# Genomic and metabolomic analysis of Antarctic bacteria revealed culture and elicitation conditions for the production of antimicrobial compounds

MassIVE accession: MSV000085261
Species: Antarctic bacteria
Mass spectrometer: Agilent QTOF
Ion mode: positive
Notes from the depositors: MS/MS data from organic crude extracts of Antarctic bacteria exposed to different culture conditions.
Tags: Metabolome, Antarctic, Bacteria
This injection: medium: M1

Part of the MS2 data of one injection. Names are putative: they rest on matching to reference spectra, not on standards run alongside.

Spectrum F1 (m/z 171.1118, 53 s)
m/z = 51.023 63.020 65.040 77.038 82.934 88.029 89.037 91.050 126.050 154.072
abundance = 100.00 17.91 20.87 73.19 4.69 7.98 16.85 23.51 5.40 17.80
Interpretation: The ion is C8H15N2O2+.
Annotated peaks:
  m/z 91.050 C2H7N2O2+ loss of C6H8
  m/z 89.037 C7H5+ loss of CH10N2O2
  m/z 77.038 C6H5+ loss of C2H10N2O2
  m/z 51.023 C4H3+

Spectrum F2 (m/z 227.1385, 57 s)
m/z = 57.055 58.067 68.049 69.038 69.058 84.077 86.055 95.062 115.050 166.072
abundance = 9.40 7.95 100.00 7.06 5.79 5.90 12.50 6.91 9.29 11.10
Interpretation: C11H19N2O3+; most likely C11H18N2O3 as [M+H]+. No structure assigned. Class: Carboxylic acids and derivatives.
Annotated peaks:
  m/z 115.050 C4H7N2O2+
  m/z 95.062 C5H7N2+
  m/z 68.049 C4H6N+
  m/z 58.067 C3H8N+
Structure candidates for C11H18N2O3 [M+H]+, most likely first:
  cyclo(L-Leu-L-4-Hyp), CC(C)CC1NC(=O)C2CC(O)CN2C1=O (0.08)
  CC(C)CC1NC(=O)C2C(O)CCN2C1=O (0.03)
  not listed (0.89)

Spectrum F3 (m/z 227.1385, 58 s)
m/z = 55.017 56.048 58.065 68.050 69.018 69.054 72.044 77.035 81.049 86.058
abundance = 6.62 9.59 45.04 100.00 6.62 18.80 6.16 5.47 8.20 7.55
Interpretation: C11H19N2O3+; most likely C11H18N2O3 as [M+H]+. No structure assigned.
Annotated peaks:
  m/z 86.058 C4H8NO+
  m/z 72.044 C3H6NO+
  m/z 68.050 C4H6N+
  m/z 58.065 C3H8N+
  m/z 56.048 C3H6N+
  m/z 55.017 C3H3O+
Structure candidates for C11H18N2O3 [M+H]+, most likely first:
  CC(C)CC1NC(=O)C2C(O)CCN2C1=O (0.10)
  cyclo(L-Leu-L-4-Hyp), CC(C)CC1NC(=O)C2CC(O)CN2C1=O (0.09)
  CCC(C)C1NC(=O)C2C(O)CCN2C1=O (0.06)
  CCC(C)C1NC(=O)C2CC(O)CN2C1=O (0.04)
  not listed (0.71)

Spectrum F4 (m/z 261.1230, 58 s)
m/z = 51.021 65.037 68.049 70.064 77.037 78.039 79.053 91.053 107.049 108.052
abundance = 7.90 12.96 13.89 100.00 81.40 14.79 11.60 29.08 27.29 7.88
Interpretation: [M+H]+ of C14H16N2O3: cyclo(tyrosyl-prolyl), O=C1NC(Cc2ccc(O)cc2)C(=O)N2CCCC12, or an isomer much like it. Class: Carboxylic acids and derivatives.
Annotated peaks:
  m/z 107.049 C7H7O+
  m/z 91.053 C7H7+
  m/z 79.053 C6H7+
  m/z 77.037 C6H5+
  m/z 70.064 C4H8N+
  m/z 68.049 C4H6N+
  m/z 65.037 C5H5+
  m/z 51.021 C4H3+
Structure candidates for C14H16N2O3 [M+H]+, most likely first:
  cyclo(tyrosyl-prolyl), O=C1NC(Cc2ccc(O)cc2)C(=O)N2CCCC12 (0.91)
  not listed (0.09)

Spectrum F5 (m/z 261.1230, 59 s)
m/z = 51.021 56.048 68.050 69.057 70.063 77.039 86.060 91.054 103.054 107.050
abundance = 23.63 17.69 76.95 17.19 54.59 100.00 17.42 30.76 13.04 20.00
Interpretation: C14H17N2O3+; most likely C14H16N2O3 as [M+H]+. No structure assigned. Class: Carboxylic acids and derivatives.
Annotated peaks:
  m/z 107.050 C7H7O+
  m/z 103.054 C8H7+
  m/z 91.054 C7H7+
  m/z 86.060 C4H8NO+
  m/z 77.039 C6H5+
  m/z 70.063 C4H8N+
  m/z 68.050 C4H6N+
  m/z 56.048 C3H6N+
Structure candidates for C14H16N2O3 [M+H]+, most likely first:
  cyclo(Phe-4-Hyp), O=C1C(Cc2ccccc2)N=C(O)C2CC(O)CN12 (0.32)
  cyclo(-L-Phe-D-6-Hyp), O=C1C(Cc2ccccc2)N=C(O)C2(O)CCCN12 (0.07)
  CC12CCC(=O)N1C(Cc1ccccc1)C(=O)N2O (0.06)
  O=C1NC(Cc2ccccc2)C(=O)N2CCC(O)C12 (0.05)
  not listed (0.50)

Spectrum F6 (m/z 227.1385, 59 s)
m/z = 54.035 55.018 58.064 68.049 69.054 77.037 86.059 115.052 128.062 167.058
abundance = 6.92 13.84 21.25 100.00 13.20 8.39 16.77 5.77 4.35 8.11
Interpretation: C11H19N2O3+; most likely C11H18N2O3 as [M+H]+. No structure assigned. Class: Carboxylic acids and derivatives.
Annotated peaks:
  m/z 86.059 C4H8NO+
  m/z 77.037 C6H5+
  m/z 68.049 C4H6N+
  m/z 58.064 C3H8N+
  m/z 55.018 C3H3O+
  m/z 54.035 C3H4N+
Structure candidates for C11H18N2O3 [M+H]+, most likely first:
  cyclo(L-Leu-L-4-Hyp), CC(C)CC1NC(=O)C2CC(O)CN2C1=O (0.08)
  CC(C)CC1NC(=O)C2C(O)CCN2C1=O (0.03)
  not listed (0.89)

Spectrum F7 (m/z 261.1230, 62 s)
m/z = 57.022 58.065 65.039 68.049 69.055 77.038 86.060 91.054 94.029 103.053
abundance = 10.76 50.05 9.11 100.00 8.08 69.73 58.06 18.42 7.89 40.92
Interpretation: C14H17N2O3+; most likely C14H16N2O3 as [M+H]+. No structure assigned. Class: Carboxylic acids and derivatives.
Annotated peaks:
  m/z 103.053 C8H7+
  m/z 94.029 C5H4NO+
  m/z 91.054 C7H7+
  m/z 86.060 C4H8NO+
  m/z 77.038 C6H5+
  m/z 68.049 C4H6N+
  m/z 65.039 C5H5+
  m/z 58.065 C3H8N+
Structure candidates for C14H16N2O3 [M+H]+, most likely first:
  cyclo(Phe-4-Hyp), O=C1C(Cc2ccccc2)N=C(O)C2CC(O)CN12 (0.34)
  cyclo(-L-Phe-D-6-Hyp), O=C1C(Cc2ccccc2)N=C(O)C2(O)CCCN12 (0.07)
  CC12CCC(=O)N1C(Cc1ccccc1)C(=O)N2O (0.06)
  O=C1NC(Cc2ccccc2)C(=O)N2CCC(O)C12 (0.05)
  not listed (0.48)

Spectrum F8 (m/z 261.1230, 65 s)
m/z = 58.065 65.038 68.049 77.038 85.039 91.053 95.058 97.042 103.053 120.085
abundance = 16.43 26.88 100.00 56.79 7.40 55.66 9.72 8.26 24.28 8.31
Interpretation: C14H17N2O3+; most likely C14H16N2O3 as [M+H]+. No structure assigned. Class: Carboxylic acids and derivatives.
Annotated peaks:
  m/z 103.053 C8H7+
  m/z 91.053 C7H7+
  m/z 85.039 C3H5N2O+
  m/z 77.038 C6H5+
  m/z 68.049 C4H6N+
  m/z 65.038 C5H5+
  m/z 58.065 C3H8N+
Structure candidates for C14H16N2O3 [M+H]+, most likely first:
  cyclo(Phe-4-Hyp), O=C1C(Cc2ccccc2)N=C(O)C2CC(O)CN12 (0.32)
  cyclo(-L-Phe-D-6-Hyp), O=C1C(Cc2ccccc2)N=C(O)C2(O)CCCN12 (0.07)
  CC12CCC(=O)N1C(Cc1ccccc1)C(=O)N2O (0.06)
  O=C1NC(Cc2ccccc2)C(=O)N2CCC(O)C12 (0.05)
  not listed (0.50)

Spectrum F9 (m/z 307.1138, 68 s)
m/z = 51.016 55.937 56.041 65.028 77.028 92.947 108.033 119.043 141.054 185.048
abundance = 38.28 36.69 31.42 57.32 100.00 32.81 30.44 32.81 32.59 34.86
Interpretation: No annotation.

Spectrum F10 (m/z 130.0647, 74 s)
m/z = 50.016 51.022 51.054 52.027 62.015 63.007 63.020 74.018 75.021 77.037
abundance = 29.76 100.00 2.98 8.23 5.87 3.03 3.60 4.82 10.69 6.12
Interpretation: Quinoline, C9H7N, [M+H]+, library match (level 2). SMILES c1ccc2ncccc2c1 Stereochemistry is not determined. Class: Organoheterocyclic compounds / Quinolines and derivatives.
Annotated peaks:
  m/z 51.022 C4H3+ loss of C5H5N

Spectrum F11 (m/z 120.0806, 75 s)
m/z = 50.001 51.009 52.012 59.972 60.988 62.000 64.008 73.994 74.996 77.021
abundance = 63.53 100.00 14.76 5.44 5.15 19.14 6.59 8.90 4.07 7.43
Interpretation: The ion is C8H10N+.
Annotated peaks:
  m/z 50.001 C3N+ loss of C5H10

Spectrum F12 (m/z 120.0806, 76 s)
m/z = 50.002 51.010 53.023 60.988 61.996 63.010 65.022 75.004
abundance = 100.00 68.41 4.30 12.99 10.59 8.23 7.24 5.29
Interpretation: The ion is C8H10N+.
Annotated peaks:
  m/z 50.002 C3N+ loss of C5H10

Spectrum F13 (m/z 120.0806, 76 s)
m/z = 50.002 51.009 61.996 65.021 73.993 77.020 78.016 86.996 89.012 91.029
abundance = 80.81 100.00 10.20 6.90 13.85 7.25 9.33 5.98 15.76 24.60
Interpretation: The ion is C8H10N+.
Annotated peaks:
  m/z 50.002 C3N+ loss of C5H10

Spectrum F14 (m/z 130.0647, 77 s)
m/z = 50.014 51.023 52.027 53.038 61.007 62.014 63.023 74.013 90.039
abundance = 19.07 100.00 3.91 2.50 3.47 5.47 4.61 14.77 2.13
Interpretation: Quinoline, C9H7N, [M+H]+, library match (level 2). SMILES c1ccc2ncccc2c1 No standard was run, so an isomer is possible. Belongs to Organoheterocyclic compounds / Quinolines and derivatives.
Annotated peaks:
  m/z 63.023 C5H3+ loss of C4H5N
  m/z 51.023 C4H3+ loss of C5H5N

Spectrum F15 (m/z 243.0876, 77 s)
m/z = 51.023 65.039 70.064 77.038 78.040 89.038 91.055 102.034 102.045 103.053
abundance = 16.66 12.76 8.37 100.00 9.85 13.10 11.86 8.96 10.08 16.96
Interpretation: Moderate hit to lumichrome, Cc1cc2nc3nc(O)nc(O)c3nc2cc1C; C12H10N4O2 as [M+H]+. The formula is firmer than the structure. Compound class: Pteridines and derivatives.
Annotated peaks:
  m/z 103.053 C8H7+
  m/z 102.034 C7H4N+
  m/z 91.055 C7H7+
  m/z 89.038 C7H5+
  m/z 77.038 C6H5+
  m/z 65.039 C5H5+
  m/z 51.023 C4H3+

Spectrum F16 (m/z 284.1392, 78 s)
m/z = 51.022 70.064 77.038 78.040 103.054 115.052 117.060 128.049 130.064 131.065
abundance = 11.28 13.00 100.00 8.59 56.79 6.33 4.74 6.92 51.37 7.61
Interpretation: Tentative: cyclo(L-Trp-L-Pro) (C16H17N3O2, [M+H]+), O=C1NC(Cc2c[nH]c3ccccc23)C(=O)N2CCCC12, or a close isomer. (Organic acids and derivatives / Carboxylic acids and derivatives).
Annotated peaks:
  m/z 130.064 C9H8N+
  m/z 128.049 C9H6N+
  m/z 103.054 C8H7+
  m/z 77.038 C6H5+
  m/z 70.064 C4H8N+
  m/z 51.022 C4H3+

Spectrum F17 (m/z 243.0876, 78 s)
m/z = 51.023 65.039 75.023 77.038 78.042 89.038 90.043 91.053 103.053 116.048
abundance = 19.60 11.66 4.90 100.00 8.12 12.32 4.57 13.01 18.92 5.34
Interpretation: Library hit: lumichrome; C12H10N4O2; [M+H]+; Cc1cc2nc3nc(O)nc(O)c3nc2cc1C. Stereochemistry is not determined. Compound class: Organoheterocyclic compounds > Pteridines and derivatives.
Annotated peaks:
  m/z 116.048 C8H6N+
  m/z 103.053 C8H7+
  m/z 91.053 C7H7+
  m/z 89.038 C7H5+
  m/z 77.038 C6H5+ phenyl
  m/z 65.039 C5H5+
  m/z 51.023 C4H3+

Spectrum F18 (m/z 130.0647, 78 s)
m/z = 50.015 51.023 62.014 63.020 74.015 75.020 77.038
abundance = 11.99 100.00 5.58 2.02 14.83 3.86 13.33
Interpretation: Putatively Quinoline (C9H7N, [M+H]+): c1ccc2ncccc2c1. Class: Organoheterocyclic compounds / Quinolines and derivatives. Co-elutes with F16, which gives this ion as a fragment: possibly formed in the source.
Annotated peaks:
  m/z 77.038 C6H5+ phenyl
  m/z 51.023 C4H3+ loss of C5H5N

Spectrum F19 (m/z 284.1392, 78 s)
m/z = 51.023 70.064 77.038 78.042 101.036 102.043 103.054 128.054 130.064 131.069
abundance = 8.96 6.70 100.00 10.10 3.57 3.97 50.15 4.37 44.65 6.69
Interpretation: Level 3: C16H17N3O2 | [M+H]+ | cyclo(L-Trp-L-Pro) or isomer | O=C1NC(Cc2c[nH]c3ccccc23)C(=O)N2CCCC12. Compound class: Organic acids and derivatives / Carboxylic acids and derivatives.
Annotated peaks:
  m/z 130.064 C9H8N+
  m/z 103.054 C8H7+
  m/z 77.038 C6H5+
  m/z 70.064 C4H8N+
  m/z 51.023 C4H3+

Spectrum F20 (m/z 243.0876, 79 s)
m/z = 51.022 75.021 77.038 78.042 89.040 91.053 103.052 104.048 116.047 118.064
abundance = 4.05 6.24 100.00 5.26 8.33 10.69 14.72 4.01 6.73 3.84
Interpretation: [M+H]+ of C12H10N4O2. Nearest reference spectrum lumichrome, Cc1cc2nc3nc(O)nc(O)c3nc2cc1C; the fit is partial, so an isomer is as likely. Compound class: Organoheterocyclic compounds > Pteridines and derivatives.
Annotated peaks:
  m/z 118.064 C8H8N+
  m/z 104.048 C7H6N+
  m/z 103.052 C8H7+
  m/z 91.053 C7H7+
  m/z 77.038 C6H5+
  m/z 51.022 C4H3+

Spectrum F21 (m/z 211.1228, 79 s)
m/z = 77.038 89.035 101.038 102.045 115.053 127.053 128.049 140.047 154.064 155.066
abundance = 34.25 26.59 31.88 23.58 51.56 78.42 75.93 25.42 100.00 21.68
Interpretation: C14H15N2+; most likely C14H14N2 as [M+H]+. No structure assigned.
Annotated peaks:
  m/z 154.064 C11H8N+ loss of C3H7N
  m/z 128.049 C9H6N+ loss of C5H9N
  m/z 127.053 C10H7+ loss of C4H8N2
  m/z 115.053 C9H7+ loss of C5H8N2
  m/z 101.038 C8H5+
  m/z 77.038 C6H5+
Structure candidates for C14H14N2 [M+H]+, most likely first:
  1-propyl-9H-pyrido[3,4-b]indole, CCCc1nccc2c1[nH]c1ccccc12 (0.41)
  not listed (0.59)

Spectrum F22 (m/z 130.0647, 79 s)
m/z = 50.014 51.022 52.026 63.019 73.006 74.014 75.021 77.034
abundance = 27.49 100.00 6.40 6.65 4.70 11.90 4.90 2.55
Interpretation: [M+H]+ of Quinoline (C9H7N); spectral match. c1ccc2ncccc2c1. Class: Organoheterocyclic compounds / Quinolines and derivatives. Co-elutes with F16, which gives this ion as a fragment: possibly formed in the source.
Annotated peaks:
  m/z 51.022 C4H3+ loss of C5H5N

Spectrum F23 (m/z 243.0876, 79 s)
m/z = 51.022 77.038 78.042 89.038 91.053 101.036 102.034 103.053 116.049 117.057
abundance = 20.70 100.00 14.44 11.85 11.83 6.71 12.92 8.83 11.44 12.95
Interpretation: C12H10N4O2, [M+H]+: lumichrome or an isomer (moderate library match). Cc1cc2nc3nc(O)nc(O)c3nc2cc1C. Compound class: Pteridines and derivatives.
Annotated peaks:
  m/z 116.049 C8H6N+
  m/z 103.053 C8H7+
  m/z 102.034 C7H4N+
  m/z 91.053 C7H7+
  m/z 89.038 C7H5+
  m/z 77.038 C6H5+
  m/z 51.022 C4H3+

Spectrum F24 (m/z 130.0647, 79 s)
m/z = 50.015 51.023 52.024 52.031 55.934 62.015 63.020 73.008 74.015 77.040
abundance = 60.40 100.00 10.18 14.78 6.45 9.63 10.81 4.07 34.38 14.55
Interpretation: C9H7N, seen as [M+H]+. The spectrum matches Quinoline, c1ccc2ncccc2c1 (MSI level 2). No standard was run, so an isomer is possible. Class: Organoheterocyclic compounds / Quinolines and derivatives. May be an in-source fragment of F19.
Annotated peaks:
  m/z 51.023 C4H3+ loss of C5H5N

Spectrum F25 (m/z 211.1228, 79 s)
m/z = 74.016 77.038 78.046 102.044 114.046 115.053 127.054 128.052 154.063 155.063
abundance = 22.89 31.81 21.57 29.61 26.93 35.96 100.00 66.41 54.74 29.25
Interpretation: C14H15N2+; most likely C14H14N2 as [M+H]+. No structure assigned.
Annotated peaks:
  m/z 154.063 C11H8N+ loss of C3H7N
  m/z 127.054 C10H7+ loss of C4H8N2
  m/z 115.053 C9H7+ loss of C5H8N2
  m/z 77.038 C6H5+
Structure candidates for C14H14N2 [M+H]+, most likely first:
  1-propyl-9H-pyrido[3,4-b]indole, CCCc1nccc2c1[nH]c1ccccc12 (0.41)
  not listed (0.59)

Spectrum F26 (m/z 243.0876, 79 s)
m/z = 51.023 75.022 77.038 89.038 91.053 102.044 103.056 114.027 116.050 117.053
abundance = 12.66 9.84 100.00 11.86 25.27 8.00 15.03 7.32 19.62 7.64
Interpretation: Formula C12H10N4O2, ion [M+H]+. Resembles lumichrome (Cc1cc2nc3nc(O)nc(O)c3nc2cc1C) but not peak for peak; possibly an isomer. Class: Pteridines and derivatives.
Annotated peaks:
  m/z 116.050 C8H6N+
  m/z 91.053 C7H7+
  m/z 89.038 C7H5+
  m/z 77.038 C6H5+
  m/z 51.023 C4H3+

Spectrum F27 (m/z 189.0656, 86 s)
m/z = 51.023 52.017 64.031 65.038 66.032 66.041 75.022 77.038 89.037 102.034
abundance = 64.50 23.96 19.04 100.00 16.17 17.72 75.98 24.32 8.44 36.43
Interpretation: The ion is C10H9N2O2+.
Annotated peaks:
  m/z 102.034 C7H4N+ loss of C3H5NO2
  m/z 89.037 C7H5+
  m/z 77.038 C6H5+
  m/z 66.032 C4H4N+
  m/z 65.038 C5H5+
  m/z 52.017 C3H2N+
  m/z 51.023 C4H3+

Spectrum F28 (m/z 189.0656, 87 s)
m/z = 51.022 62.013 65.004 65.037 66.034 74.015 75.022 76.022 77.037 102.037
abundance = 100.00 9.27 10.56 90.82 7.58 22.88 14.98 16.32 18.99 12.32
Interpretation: C10H9N2O2+; most likely C10H8N2O2 as [M+H]+. No structure assigned.
Annotated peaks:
  m/z 77.037 C6H5+
  m/z 66.034 C4H4N+
  m/z 65.037 C5H5+
  m/z 51.022 C4H3+
Structure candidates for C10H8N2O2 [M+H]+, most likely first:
  6-hydroxy-2-phenylpyridazin-3-one, O=c1ccc(O)nn1-c1ccccc1 (0.18)
  2-Acetyl-4(3H)-quinazolinone, CC(=O)c1nc2ccccc2c(=O)[nH]1 (0.06)
  not listed (0.76)

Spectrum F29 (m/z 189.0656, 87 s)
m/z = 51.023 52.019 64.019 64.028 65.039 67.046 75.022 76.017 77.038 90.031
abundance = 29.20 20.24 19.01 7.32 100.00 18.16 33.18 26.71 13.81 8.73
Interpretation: C10H9N2O2+; most likely C10H8N2O2 as [M+H]+. No structure assigned.
Annotated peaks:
  m/z 77.038 C6H5+
  m/z 65.039 C5H5+
  m/z 64.019 C4H2N+
  m/z 52.019 C3H2N+
  m/z 51.023 C4H3+
Structure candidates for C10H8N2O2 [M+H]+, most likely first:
  6-hydroxy-2-phenylpyridazin-3-one, O=c1ccc(O)nn1-c1ccccc1 (0.18)
  2-Acetyl-4(3H)-quinazolinone, CC(=O)c1nc2ccccc2c(=O)[nH]1 (0.06)
  not listed (0.76)

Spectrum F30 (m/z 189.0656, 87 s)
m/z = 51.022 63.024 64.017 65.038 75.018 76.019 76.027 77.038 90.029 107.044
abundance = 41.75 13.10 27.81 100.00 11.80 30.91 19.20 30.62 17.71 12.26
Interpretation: C10H9N2O2+; most likely C10H8N2O2 as [M+H]+. No structure assigned.
Annotated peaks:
  m/z 77.038 C6H5+
  m/z 65.038 C5H5+
  m/z 64.017 C4H2N+
  m/z 63.024 C5H3+
  m/z 51.022 C4H3+
Structure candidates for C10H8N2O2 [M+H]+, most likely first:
  6-hydroxy-2-phenylpyridazin-3-one, O=c1ccc(O)nn1-c1ccccc1 (0.18)
  2-Acetyl-4(3H)-quinazolinone, CC(=O)c1nc2ccccc2c(=O)[nH]1 (0.06)
  not listed (0.76)

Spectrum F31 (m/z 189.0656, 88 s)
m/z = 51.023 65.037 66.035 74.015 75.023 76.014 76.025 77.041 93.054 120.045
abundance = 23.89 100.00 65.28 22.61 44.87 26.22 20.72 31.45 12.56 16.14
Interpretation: The ion is C10H9N2O2+.
Annotated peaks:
  m/z 120.045 C7H6NO+ loss of C3H3NO
  m/z 66.035 C4H4N+
  m/z 65.037 C5H5+
  m/z 51.023 C4H3+

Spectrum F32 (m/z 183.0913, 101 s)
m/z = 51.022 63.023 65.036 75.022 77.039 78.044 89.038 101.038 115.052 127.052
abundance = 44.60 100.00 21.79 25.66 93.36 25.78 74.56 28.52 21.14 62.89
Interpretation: C12H11N2+; most likely C12H10N2 as [M+H]+. No structure assigned.
Annotated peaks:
  m/z 127.052 C10H7+ loss of C2H4N2
  m/z 101.038 C8H5+ loss of C4H6N2
  m/z 89.038 C7H5+ loss of C5H6N2
  m/z 77.039 C6H5+
  m/z 63.023 C5H3+
  m/z 51.022 C4H3+
Structure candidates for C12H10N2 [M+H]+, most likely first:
  5,10-dihydrophenazine, c1ccc2c(c1)Nc1ccccc1N2 (0.07)
  9H-carbazol-3-amine, Nc1ccc2[nH]c3ccccc3c2c1 (0.05)
  not listed (0.88)

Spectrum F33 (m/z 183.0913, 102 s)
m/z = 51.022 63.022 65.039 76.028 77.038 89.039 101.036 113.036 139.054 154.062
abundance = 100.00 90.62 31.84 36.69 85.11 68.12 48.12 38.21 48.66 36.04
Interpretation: C12H11N2+; most likely C12H10N2 as [M+H]+. No structure assigned.
Annotated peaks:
  m/z 139.054 C11H7+ loss of CH4N2
  m/z 89.039 C7H5+ loss of C5H6N2
  m/z 77.038 C6H5+
  m/z 65.039 C5H5+
  m/z 63.022 C5H3+
  m/z 51.022 C4H3+
Structure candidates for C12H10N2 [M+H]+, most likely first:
  5,10-dihydrophenazine, c1ccc2c(c1)Nc1ccccc1N2 (0.07)
  9H-carbazol-3-amine, Nc1ccc2[nH]c3ccccc3c2c1 (0.05)
  not listed (0.88)

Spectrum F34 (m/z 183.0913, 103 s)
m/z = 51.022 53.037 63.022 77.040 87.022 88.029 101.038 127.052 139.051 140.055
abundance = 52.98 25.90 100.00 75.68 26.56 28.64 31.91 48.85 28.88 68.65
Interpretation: C12H11N2+; most likely C12H10N2 as [M+H]+. No structure assigned.
Annotated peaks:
  m/z 101.038 C8H5+ loss of C4H6N2
  m/z 77.040 C6H5+
  m/z 63.022 C5H3+
  m/z 53.037 C4H5+
  m/z 51.022 C4H3+
Structure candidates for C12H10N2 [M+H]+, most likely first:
  5,10-dihydrophenazine, c1ccc2c(c1)Nc1ccccc1N2 (0.07)
  9H-carbazol-3-amine, Nc1ccc2[nH]c3ccccc3c2c1 (0.05)
  not listed (0.88)

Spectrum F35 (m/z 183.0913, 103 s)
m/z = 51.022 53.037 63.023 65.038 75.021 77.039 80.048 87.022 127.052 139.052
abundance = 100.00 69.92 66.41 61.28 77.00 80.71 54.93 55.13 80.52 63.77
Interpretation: C12H11N2+; most likely C12H10N2 as [M+H]+. No structure assigned.
Annotated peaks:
  m/z 127.052 C10H7+ loss of C2H4N2
  m/z 80.048 C5H6N+
  m/z 77.039 C6H5+
  m/z 65.038 C5H5+
  m/z 63.023 C5H3+
  m/z 53.037 C4H5+
  m/z 51.022 C4H3+
Structure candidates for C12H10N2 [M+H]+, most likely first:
  5,10-dihydrophenazine, c1ccc2c(c1)Nc1ccccc1N2 (0.22)
  not listed (0.78)

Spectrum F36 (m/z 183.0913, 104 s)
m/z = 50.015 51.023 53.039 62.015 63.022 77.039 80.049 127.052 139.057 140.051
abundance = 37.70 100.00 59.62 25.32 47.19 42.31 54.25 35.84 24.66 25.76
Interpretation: C12H11N2+; most likely C12H10N2 as [M+H]+. No structure assigned.
Annotated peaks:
  m/z 80.049 C5H6N+
  m/z 77.039 C6H5+
  m/z 63.022 C5H3+
  m/z 53.039 C4H5+
  m/z 51.023 C4H3+
Structure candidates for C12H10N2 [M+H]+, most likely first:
  5,10-dihydrophenazine, c1ccc2c(c1)Nc1ccccc1N2 (0.25)
  4-N-phenylcyclohexa-2,5-diene-1,4-diimine, N=C1C=CC(=Nc2ccccc2)C=C1 (0.04)
  9H-carbazol-3-amine, Nc1ccc2[nH]c3ccccc3c2c1 (0.04)
  not listed (0.67)

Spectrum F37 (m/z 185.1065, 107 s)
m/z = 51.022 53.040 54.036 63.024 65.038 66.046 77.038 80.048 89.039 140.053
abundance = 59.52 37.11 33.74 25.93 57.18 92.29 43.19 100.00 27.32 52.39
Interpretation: C12H13N2+; most likely C12H12N2 as [M+H]+. No structure assigned.
Annotated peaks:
  m/z 89.039 C7H5+ loss of C5H8N2
  m/z 80.048 C5H6N+
  m/z 77.038 C6H5+
  m/z 65.038 C5H5+
  m/z 53.040 C4H5+
  m/z 51.022 C4H3+

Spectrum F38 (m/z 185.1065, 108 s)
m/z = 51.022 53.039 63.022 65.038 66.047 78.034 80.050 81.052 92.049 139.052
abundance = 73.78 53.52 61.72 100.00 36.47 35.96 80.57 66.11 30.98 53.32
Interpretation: C12H13N2+; most likely C12H12N2 as [M+H]+. No structure assigned.
Annotated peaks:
  m/z 139.052 C11H7+ loss of CH6N2
  m/z 92.049 C6H6N+ loss of C6H7N
  m/z 80.050 C5H6N+
  m/z 78.034 C5H4N+
  m/z 65.038 C5H5+
  m/z 63.022 C5H3+
  m/z 53.039 C4H5+
  m/z 51.022 C4H3+
